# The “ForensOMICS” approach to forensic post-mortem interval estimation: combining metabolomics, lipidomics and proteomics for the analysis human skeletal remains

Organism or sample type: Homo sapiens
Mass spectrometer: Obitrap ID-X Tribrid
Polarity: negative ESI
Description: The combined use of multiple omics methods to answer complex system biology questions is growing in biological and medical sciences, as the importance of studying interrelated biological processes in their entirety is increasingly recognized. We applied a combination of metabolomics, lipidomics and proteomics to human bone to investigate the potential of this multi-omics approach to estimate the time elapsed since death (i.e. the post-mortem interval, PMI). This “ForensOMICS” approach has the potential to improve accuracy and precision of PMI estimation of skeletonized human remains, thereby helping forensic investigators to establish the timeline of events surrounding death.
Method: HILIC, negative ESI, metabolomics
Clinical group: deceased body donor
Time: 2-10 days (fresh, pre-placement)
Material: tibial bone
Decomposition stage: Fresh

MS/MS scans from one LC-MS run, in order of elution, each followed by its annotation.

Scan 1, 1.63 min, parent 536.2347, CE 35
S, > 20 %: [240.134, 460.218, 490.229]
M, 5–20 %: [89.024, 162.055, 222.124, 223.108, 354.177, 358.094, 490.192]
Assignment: Ion formula C24H34N5O9-; adduct and structure open.
Fragment ions: 89.024 C3H5O3-; 162.055 C9H8NO2-; 222.124 C11H16N3O2-; 223.108 C11H15N2O3-; 240.134 C11H18N3O3-; 358.094 C18H16NO7-; 460.218 C22H30N5O6- (loss of C2H4O3); 490.192 C22H28N5O8- (loss of C2H6O); 490.229 C23H32N5O7- (loss of CH2O2)

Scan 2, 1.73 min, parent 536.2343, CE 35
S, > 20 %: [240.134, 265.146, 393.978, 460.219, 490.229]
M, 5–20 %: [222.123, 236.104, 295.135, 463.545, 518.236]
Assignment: Ion formula C24H34N5O9-; adduct and structure open.
Fragment ions: 222.123 C11H16N3O2-; 236.104 C11H14N3O3-; 240.134 C11H18N3O3-; 295.135 C19H19O3-; 460.219 C22H30N5O6- (loss of C2H4O3); 490.229 C23H32N5O7- (loss of CH2O2)

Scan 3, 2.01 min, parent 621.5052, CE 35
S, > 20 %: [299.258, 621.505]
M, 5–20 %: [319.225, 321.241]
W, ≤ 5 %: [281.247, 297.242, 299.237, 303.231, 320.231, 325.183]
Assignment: Ion formula C36H70NaO6-; adduct and structure open. This ion alone may not settle the call.
Fragment ions: 299.258 C18H35O3-; 621.505 C36H70NaO6- (precursor)

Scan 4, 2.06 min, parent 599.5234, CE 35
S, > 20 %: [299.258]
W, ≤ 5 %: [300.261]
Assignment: Ion formula C36H71O6-; adduct and structure open.
Fragment ions: 299.258 C18H35O3-

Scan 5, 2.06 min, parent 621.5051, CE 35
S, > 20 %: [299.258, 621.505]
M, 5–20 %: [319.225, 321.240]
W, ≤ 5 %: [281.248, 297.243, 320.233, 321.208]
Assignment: Ion formula C36H70NaO6-; adduct and structure open. This ion alone may not settle the call.
Fragment ions: 299.258 C18H35O3-; 621.505 C36H70NaO6- (precursor)

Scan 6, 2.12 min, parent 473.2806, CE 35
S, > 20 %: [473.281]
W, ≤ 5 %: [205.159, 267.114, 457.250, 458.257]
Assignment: Ion formula C28H42O4P-; adduct and structure open.
Fragment ions: 205.159 C14H21O-; 267.114 C14H20O3P-; 457.250 C27H38O4P- (loss of CH4); 473.281 C28H42O4P- (precursor)

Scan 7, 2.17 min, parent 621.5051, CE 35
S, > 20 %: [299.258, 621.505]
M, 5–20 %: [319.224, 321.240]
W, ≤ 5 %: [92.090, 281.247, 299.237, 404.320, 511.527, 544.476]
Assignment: Ion formula C36H70NaO6-; adduct and structure open. This ion alone may not settle the call.
Fragment ions: 299.258 C18H35O3-; 621.505 C36H70NaO6- (precursor)

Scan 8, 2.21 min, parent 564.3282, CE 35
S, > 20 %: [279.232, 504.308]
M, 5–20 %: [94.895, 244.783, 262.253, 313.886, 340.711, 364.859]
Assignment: Level 3: LPC 18:2 | C26H50NO7P | [M+HCOO]-. The chain is known only by its carbons and double bonds.
Fragment ions: 262.253 C18H32N-; 279.232 C18H31O2-; 504.308 C25H47NO7P- (loss of C2H4O2)

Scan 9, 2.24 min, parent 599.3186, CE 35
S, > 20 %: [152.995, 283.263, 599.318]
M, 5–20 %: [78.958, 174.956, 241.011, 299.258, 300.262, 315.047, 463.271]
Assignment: Level 3: LPI 18:0 | C27H53O12P | [M-H]-.
Fragment ions: 78.958 O3P-; 152.995 C3H6O5P-; 241.011 C6H10O8P-; 283.263 C18H35O2-; 299.258 C18H35O3-; 463.271 C26H39O7-; 599.318 C27H52O12P- (precursor)

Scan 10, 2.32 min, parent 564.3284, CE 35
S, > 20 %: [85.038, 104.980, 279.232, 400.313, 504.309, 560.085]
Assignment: Level 3: LPC 18:2 | C26H50NO7P | [M+HCOO]-. The chain is known only by its carbons and double bonds.
Fragment ions: 279.232 C18H31O2-; 504.309 C25H47NO7P- (loss of C2H4O2)

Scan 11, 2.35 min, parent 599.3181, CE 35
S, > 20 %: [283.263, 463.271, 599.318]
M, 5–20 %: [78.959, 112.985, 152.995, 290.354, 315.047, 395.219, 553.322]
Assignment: lysophosphatidylinositol; LPI 18:0; C27H53O12P; [M-H]-. Branching and the place of the chain on the backbone are not determined.
Fragment ions: 78.959 O3P-; 152.995 C3H6O5P-; 283.263 C18H35O2-; 395.219 C18H36O7P-; 463.271 C26H39O7-; 599.318 C27H52O12P- (precursor)

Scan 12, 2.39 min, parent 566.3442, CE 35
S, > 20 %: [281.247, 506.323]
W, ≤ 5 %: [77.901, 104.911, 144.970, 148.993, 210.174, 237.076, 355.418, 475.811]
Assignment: Level 3: LPC 18:1 | C26H52NO7P | [M+HCOO]-.
Fragment ions: 144.970 C4H2O4P-; 237.076 C12H13O5-; 281.247 C18H33O2-; 506.323 C25H49NO7P- (loss of C2H4O2)

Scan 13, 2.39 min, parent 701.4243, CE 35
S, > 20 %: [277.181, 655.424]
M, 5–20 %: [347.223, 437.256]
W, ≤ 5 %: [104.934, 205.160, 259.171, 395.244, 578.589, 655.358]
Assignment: Ion formula C40H61O10-; adduct and structure open.
Fragment ions: 277.181 C17H25O3-; 347.223 C21H31O4-; 437.256 C24H37O7-; 655.424 C39H59O8- (loss of CH2O2)

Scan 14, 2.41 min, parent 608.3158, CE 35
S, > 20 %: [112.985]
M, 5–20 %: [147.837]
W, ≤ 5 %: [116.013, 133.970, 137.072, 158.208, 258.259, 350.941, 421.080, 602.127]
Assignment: Ion formula C26H52NNaO11P-; adduct and structure open. This ion alone may not settle the call.
Fragment ions: 112.985 C2H2NaO4-

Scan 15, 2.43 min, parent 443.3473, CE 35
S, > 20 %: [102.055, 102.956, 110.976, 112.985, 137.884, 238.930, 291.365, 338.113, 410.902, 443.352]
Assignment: Not annotated.

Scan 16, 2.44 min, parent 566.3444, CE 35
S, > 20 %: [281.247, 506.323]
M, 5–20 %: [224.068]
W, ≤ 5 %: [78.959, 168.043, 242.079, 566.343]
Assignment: Level 3: LPC 18:1 | C26H52NO7P | [M+HCOO]-.
Fragment ions: 224.068 C7H15NO5P-; 281.247 C18H33O2-; 506.323 C25H49NO7P- (loss of C2H4O2); 566.343 C27H53NO9P- (precursor)

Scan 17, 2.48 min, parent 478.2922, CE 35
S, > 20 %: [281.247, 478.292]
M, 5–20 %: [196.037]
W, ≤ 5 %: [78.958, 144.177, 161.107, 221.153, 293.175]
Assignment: LPE 18:1, C23H46NO7P, [M-H]-; lysophosphatidylethanolamine by its class-specific fragments.
Fragment ions: 196.037 C5H11NO5P-; 281.247 C18H33O2-; 478.292 C23H45NO7P- (precursor)

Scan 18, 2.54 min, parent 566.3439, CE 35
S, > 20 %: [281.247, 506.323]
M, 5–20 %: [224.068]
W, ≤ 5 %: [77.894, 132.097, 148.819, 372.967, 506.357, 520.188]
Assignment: Level 3: LPC 18:1 | C26H52NO7P | [M+HCOO]-.
Fragment ions: 224.068 C7H15NO5P-; 281.247 C18H33O2-; 506.323 C25H49NO7P- (loss of C2H4O2)

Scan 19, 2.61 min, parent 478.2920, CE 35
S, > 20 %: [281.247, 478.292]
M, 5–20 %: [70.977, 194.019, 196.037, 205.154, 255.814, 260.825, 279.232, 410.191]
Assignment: Fragments are those of a lysophosphatidylethanolamine. Mass fits LPE 18:1, C23H46NO7P, as [M-H]-.
Fragment ions: 196.037 C5H11NO5P-; 279.232 C18H31O2-; 281.247 C18H33O2-; 478.292 C23H45NO7P- (precursor)

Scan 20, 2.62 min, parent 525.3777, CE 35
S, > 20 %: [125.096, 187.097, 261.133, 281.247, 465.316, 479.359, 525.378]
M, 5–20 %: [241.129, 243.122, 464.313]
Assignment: Ion formula C30H53O7-; adduct and structure open. Class: Glycerolipids.
Fragment ions: 125.096 C8H13O-; 187.097 C9H15O4-; 241.129 C9H21O7-; 243.122 C12H19O5-; 261.133 C12H21O6-; 281.247 C18H33O2-; 465.316 C27H45O6- (loss of C3H8O); 525.378 C30H53O7- (precursor)

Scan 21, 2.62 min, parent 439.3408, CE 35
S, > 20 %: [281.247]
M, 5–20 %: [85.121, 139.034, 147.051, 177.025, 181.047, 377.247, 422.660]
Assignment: Ion formula C26H47O5-; adduct and structure open. This ion alone may not settle the call.
Fragment ions: 281.247 C18H33O2-

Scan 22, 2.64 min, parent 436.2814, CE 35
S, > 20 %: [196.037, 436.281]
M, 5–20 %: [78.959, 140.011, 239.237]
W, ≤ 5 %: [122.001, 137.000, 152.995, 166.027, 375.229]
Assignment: Ion formula C21H43NO6P-; adduct and structure open.
Fragment ions: 78.959 O3P-; 122.001 C2H5NO3P-; 140.011 C2H7NO4P-; 152.995 C3H6O5P-; 196.037 C5H11NO5P-; 239.237 C16H31O-; 375.229 C19H36O5P- (loss of C2H7NO); 436.281 C21H43NO6P- (precursor)

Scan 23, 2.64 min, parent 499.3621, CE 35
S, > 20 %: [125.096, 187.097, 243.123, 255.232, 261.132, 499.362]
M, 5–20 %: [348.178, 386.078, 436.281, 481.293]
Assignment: Ion formula C28H51O7-; adduct and structure open.
Fragment ions: 125.096 C8H13O-; 187.097 C9H15O4-; 243.123 C12H19O5-; 255.232 C16H31O2-; 261.132 C12H21O6-; 499.362 C28H51O7- (precursor)

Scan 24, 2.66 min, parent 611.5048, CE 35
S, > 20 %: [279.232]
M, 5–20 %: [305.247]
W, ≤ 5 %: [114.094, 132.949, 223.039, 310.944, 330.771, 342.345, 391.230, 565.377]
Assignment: Ion C40H67O4-, likely [M-H]- of C40H68O4; structure open.
Fragment ions: 279.232 C18H31O2-; 305.247 C20H33O2-
Candidates for C40H68O4 [M-H]-, with the chance of each: CCCCCC=CCC=CCC=CC(CCCCCCCC(=O)O)OC(=O)CCCCCCCC=CCC=CCCCCC 29%; CCCCCC=CCC=CCCCCCCCC(=O)OCC=CCOC(=O)CCCCCCCC=CCC=CCCCCC 4%; CCC=CCC=CCC=CCC=CCCCCCCCCC(=O)OC(C=CCCCCCCCC)CCCCCCC(=O)O 4%; not listed 63%

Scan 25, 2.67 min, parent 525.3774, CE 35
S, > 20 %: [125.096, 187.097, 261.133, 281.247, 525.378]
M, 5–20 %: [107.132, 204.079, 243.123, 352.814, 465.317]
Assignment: Ion formula C30H53O7-; adduct and structure open. Class: Glycerolipids.
Fragment ions: 125.096 C8H13O-; 187.097 C9H15O4-; 243.123 C12H19O5-; 261.133 C12H21O6-; 281.247 C18H33O2-; 465.317 C27H45O6- (loss of C3H8O); 525.378 C30H53O7- (precursor)

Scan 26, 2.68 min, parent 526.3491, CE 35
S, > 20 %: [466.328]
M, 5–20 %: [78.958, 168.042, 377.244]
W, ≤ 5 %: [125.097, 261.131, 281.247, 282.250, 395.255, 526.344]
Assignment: Ion C25H53NO8P-, likely [M+HCOO]- of C24H52NO6P; structure open. Class: Glycerophospholipids.
Fragment ions: 78.958 O3P-; 168.042 C4H11NO4P-; 377.244 C19H38O5P-; 466.328 C23H49NO6P- (loss of C2H4O2); 526.344 C25H53NO8P- (precursor)

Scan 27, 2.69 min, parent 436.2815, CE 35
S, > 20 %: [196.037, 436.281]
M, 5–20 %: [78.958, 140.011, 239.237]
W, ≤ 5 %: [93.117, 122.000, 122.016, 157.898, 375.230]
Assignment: Ion formula C21H43NO6P-; adduct and structure open.
Fragment ions: 78.958 O3P-; 122.000 C2H5NO3P-; 140.011 C2H7NO4P-; 196.037 C5H11NO5P-; 239.237 C16H31O-; 375.230 C19H36O5P- (loss of C2H7NO); 436.281 C21H43NO6P- (precursor)

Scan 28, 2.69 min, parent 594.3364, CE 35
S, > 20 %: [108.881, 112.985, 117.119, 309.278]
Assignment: Ion formula C26H54NNaO10P-; adduct and structure open. This ion alone may not settle the call.
Fragment ions: 112.985 C2H2NaO4-

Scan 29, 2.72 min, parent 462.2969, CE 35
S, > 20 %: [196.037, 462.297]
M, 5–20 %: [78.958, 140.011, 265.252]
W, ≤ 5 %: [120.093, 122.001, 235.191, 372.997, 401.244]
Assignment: Ion formula C23H45NO6P-; adduct and structure open.
Fragment ions: 78.958 O3P-; 122.001 C2H5NO3P-; 140.011 C2H7NO4P-; 196.037 C5H11NO5P-; 265.252 C18H33O-; 401.244 C21H38O5P- (loss of C2H7NO); 462.297 C23H45NO6P- (precursor)

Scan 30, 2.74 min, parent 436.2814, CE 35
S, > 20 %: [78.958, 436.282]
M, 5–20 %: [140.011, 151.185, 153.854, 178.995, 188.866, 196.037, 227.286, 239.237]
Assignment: Ion formula C21H43NO6P-; adduct and structure open.
Fragment ions: 78.958 O3P-; 140.011 C2H7NO4P-; 196.037 C5H11NO5P-; 239.237 C16H31O-; 436.282 C21H43NO6P- (precursor)

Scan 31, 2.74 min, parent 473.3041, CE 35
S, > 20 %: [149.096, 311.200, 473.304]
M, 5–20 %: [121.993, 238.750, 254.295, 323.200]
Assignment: Ion C32H41O3-, likely [M-H]- of C32H42O3; structure open.
Fragment ions: 149.096 C10H13O-; 311.200 C21H27O2-; 323.200 C22H27O2-; 473.304 C32H41O3- (precursor)
Candidates for C32H42O3 [M-H]-, with the chance of each: CC(C)(C)c1ccc(O)c(Cc2cc(C(C)(C)C)cc(Cc3cc(C(C)(C)C)ccc3O)c2O)c1 49%; CC(C)(C)c1ccc(Cc2cc(C(C)(C)C)cc(Cc3ccc(C(C)(C)C)cc3O)c2O)c(O)c1 9%; not listed 42%

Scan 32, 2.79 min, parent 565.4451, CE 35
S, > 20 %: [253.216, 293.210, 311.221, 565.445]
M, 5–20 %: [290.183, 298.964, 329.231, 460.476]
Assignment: Ion formula C34H61O6-; adduct and structure open.
Fragment ions: 253.216 C16H29O2-; 293.210 C18H29O3-; 311.221 C18H31O4-; 329.231 C18H33O5-; 565.445 C34H61O6- (precursor)

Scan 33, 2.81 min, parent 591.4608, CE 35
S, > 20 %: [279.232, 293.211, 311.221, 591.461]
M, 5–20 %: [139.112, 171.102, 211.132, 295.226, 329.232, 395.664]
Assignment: Ion formula C36H63O6-; adduct and structure open.
Fragment ions: 139.112 C9H15O-; 171.102 C9H15O3-; 211.132 C12H19O3-; 279.232 C18H31O2-; 293.211 C18H29O3-; 295.226 C18H31O3-; 311.221 C18H31O4-; 329.232 C18H33O5-; 591.461 C36H63O6- (precursor)

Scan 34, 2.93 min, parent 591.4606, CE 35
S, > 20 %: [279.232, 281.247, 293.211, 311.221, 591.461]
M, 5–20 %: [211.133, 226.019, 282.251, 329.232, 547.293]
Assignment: Ion formula C36H63O6-; adduct and structure open.
Fragment ions: 211.133 C12H19O3-; 279.232 C18H31O2-; 281.247 C18H33O2-; 293.211 C18H29O3-; 311.221 C18H31O4-; 329.232 C18H33O5-; 591.461 C36H63O6- (precursor)

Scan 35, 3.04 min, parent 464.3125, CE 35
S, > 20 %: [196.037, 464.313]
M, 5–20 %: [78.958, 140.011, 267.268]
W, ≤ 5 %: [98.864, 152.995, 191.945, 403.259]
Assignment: Ion formula C23H47NO6P-; adduct and structure open. Class: Glycerophospholipids.
Fragment ions: 78.958 O3P-; 140.011 C2H7NO4P-; 152.995 C3H6O5P-; 196.037 C5H11NO5P-; 267.268 C18H35O-; 403.259 C21H40O5P- (loss of C2H7NO); 464.313 C23H47NO6P- (precursor)

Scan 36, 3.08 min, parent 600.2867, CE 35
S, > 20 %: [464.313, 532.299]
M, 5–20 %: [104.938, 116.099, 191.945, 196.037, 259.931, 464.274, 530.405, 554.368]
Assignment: No annotation.

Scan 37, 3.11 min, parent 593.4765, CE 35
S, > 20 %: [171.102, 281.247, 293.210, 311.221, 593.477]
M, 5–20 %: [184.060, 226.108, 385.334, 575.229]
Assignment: Ion formula C36H65O6-; adduct and structure open.
Fragment ions: 171.102 C9H15O3-; 281.247 C18H33O2-; 293.210 C18H29O3-; 311.221 C18H31O4-; 385.334 C23H45O4-; 593.477 C36H65O6- (precursor)

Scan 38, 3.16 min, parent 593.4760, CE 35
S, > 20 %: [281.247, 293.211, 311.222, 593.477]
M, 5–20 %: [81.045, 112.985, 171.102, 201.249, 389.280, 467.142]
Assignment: Ion formula C36H65O6-; adduct and structure open.
Fragment ions: 171.102 C9H15O3-; 281.247 C18H33O2-; 293.211 C18H29O3-; 311.222 C18H31O4-; 593.477 C36H65O6- (precursor)
